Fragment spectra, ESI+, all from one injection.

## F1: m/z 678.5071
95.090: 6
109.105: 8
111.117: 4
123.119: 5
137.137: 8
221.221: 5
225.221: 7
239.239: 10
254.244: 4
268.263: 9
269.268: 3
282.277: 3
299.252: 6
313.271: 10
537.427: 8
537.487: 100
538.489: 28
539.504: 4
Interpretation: Fragment formulas: 537.487 C34H65O4+, 268.263 C17H34NO+, 239.239 C16H31O+. Fragments are those of a phosphatidylethanolamine. Mass fits PE 31:0, C36H72NO8P, as [M+H]+. Eluted at 9.0 min.

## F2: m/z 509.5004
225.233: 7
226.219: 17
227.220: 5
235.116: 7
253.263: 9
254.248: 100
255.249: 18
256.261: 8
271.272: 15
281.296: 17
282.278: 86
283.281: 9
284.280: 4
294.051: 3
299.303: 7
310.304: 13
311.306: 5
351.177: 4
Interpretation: Likely formula C32H64N2O2 ([M+H]+, ion C32H65N2O2+). Likely class: Fatty Acyls. Eluted at 9.7 min.
Possible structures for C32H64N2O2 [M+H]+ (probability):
- N-[2-(tetradecanoylamino)ethyl]hexadecanamide, CCCCCCCCCCCCCCCC(=O)NCCNC(=O)CCCCCCCCCCCCC 0.50
- something else 0.50

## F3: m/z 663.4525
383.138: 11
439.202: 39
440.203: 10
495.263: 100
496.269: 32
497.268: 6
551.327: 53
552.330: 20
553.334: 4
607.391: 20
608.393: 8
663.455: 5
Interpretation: [M+H]+ of Tris(2,4-di-tert-butylphenyl)phosphate (C42H63O4P); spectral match. CC(C)(C)c1ccc(OP(=O)(Oc2ccc(C(C)(C)C)cc2C(C)(C)C)Oc2ccc(C(C)(C)C)cc2C(C)(C)C)c(C(C)(C)C)c1. Compound class: Organic phosphoric acids and derivatives. Eluted at 10.3 min.

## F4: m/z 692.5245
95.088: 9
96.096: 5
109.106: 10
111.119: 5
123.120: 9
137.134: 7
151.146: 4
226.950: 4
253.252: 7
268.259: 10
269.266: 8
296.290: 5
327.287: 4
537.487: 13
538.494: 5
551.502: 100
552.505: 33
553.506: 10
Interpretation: Lipid: PE 32:0 (C37H74NO8P, [M+H]+). Sum composition; the individual chains are not resolved. Eluted at 12.2 min.

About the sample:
Organism: Bacillus subtilis
Acquired on: maXis
Genotype: morphotype S
Strain: EA-CB0015
Study: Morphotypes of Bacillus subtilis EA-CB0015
